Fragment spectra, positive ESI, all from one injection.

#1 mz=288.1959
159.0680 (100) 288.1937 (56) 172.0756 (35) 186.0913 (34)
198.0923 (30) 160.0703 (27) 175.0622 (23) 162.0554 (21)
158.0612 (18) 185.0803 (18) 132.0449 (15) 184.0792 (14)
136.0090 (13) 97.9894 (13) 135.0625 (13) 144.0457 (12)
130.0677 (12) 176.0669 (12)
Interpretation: Composition C18H26NO2+; not identified further. tR 322 s.
Peak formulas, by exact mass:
132.0449 C8H6NO+
159.0680 C10H9NO+•
162.0554 C9H8NO2+
172.0756 C11H10NO+
175.0622 C10H9NO2+•
186.0913 C12H12NO+
288.1937 precursor

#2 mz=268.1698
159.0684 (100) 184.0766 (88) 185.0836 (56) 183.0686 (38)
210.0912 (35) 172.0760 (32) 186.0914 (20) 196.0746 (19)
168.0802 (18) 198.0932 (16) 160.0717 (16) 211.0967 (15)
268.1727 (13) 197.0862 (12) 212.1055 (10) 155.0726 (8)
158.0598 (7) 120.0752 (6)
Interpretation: Formula only (level 4): C18H21NO, [M+H]+. tR 325 s.
Peak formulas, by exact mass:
158.0598 C10H8NO+
159.0684 C10H9NO+•
168.0802 C12H10N+
172.0760 C11H10NO+ (loss of C7H12)
183.0686 C12H9NO+•
184.0766 C12H10NO+ (loss of C6H12)
185.0836 C12H11NO+•
186.0914 C12H12NO+ (loss of C6H10)
196.0746 C13H10NO+ (loss of C5H12)
210.0912 C14H12NO+ (loss of C4H10)
212.1055 C14H14NO+ (loss of C4H8)

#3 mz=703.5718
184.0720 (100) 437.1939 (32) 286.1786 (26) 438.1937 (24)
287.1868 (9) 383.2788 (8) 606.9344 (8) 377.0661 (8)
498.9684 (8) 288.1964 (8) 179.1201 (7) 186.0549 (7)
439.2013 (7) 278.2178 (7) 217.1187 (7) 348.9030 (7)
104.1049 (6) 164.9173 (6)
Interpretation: Fragments are those of a sphingomyelin. Mass fits SM 34:1;O2, C39H79N2O6P, as [M+H]+. tR 341 s.
Peak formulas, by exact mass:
184.0720 C5H15NO4P+
186.0549 C11H8NO2+
288.1964 C18H26NO2+

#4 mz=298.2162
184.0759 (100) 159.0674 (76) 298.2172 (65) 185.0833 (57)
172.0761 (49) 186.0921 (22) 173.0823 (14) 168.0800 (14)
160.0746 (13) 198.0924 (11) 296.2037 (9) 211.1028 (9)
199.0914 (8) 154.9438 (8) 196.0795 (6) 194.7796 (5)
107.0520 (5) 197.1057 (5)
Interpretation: Formula C20H27NO ([M+H]+), rings plus double bonds: 8. No structure assigned. tR 361 s.
Peak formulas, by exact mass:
159.0674 C10H9NO+•
160.0746 C10H10NO+
168.0800 C12H10N+
172.0761 C11H10NO+
184.0759 C12H10NO+
185.0833 C12H11NO+•
186.0921 C12H12NO+
198.0924 C13H12NO+
298.2172 precursor

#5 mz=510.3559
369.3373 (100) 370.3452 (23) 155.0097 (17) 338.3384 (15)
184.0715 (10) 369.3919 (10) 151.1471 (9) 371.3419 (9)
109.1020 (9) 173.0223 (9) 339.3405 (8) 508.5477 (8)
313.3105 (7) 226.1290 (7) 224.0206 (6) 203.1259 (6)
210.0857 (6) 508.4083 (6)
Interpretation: Composition C25H53NO7P+; not identified further. tR 447 s.
Peak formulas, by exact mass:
109.1020 C8H13+
151.1471 C11H19+
155.0097 C3H8O5P+
313.3105 C20H41O2+
369.3373 C23H45O3+

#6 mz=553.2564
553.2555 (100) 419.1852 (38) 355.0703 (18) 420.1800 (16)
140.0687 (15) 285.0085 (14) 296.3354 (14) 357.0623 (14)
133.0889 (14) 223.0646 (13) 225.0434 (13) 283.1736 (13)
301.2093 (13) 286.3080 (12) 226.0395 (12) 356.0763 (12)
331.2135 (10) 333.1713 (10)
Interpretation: No annotation. tR 489 s.

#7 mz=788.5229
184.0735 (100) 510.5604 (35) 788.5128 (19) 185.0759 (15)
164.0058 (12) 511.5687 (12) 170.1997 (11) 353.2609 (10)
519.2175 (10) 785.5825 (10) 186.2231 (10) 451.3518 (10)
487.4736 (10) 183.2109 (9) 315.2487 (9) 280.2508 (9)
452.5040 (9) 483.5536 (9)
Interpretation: Best ion formula, uncertain: C45H75NO8P+. Class: Glycerophospholipids. tR 571 s.
Peak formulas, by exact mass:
183.2109 C13H27+
184.0735 C5H15NO4P+
451.3518 C24H52O5P+
487.4736 C30H63O4+
788.5128 precursor

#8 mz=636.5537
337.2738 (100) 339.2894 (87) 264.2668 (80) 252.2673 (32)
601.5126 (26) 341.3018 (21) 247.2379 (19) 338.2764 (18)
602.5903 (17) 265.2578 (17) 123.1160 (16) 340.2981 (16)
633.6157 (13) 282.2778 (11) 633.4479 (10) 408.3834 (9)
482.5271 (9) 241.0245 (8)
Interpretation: Composition C39H74NO5+; not identified further. Class: Glycerolipids. tR 709 s.
Peak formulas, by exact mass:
123.1160 C9H15+
252.2673 C17H34N+
264.2668 C18H34N+
282.2778 C18H36NO+
337.2738 C21H37O3+
339.2894 C21H39O3+
340.2981 C24H38N+
408.3834 C26H50NO2+
482.5271 C32H68NO+

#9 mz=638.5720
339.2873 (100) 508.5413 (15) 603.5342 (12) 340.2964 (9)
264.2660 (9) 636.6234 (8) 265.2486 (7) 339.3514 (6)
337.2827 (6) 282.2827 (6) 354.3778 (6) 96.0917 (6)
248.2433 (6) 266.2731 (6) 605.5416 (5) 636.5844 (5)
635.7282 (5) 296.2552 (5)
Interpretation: diacylglycerol; DG 18:1_18:1; C39H72O5; [M+NH4]+. Chain lengths come from the fragments; sn-positions and double-bond positions are open. tR 768 s.
Peak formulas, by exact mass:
339.2873 C21H39O3+
508.5413 C34H70NO+
603.5342 C39H71O4+ (loss of H2O + NH3)

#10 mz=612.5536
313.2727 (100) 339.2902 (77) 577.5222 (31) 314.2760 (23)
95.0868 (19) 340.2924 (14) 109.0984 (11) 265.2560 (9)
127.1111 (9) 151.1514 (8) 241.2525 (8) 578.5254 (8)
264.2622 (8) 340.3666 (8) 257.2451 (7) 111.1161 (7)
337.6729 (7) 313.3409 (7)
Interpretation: Fragments are those of a diacylglycerol. Mass fits DG 16:0_18:1, C37H70O5, as [M+NH4]+. tR 771 s.
Peak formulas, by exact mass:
111.1161 C8H15+
127.1111 C8H15O+
241.2525 C16H33O+
313.2727 C19H37O3+
339.2902 C21H39O3+
577.5222 C37H69O4+ (loss of H2O + NH3)

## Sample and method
Source given for the study: Pseudomonas aeruginosa group
MS platform: maXis
Health: cystic fibrosis
Setting: pH 6.5
Material: sputum culture in artificial CF medium
Study: WinCF pH Experiments
Keywords: cystic fibrosis
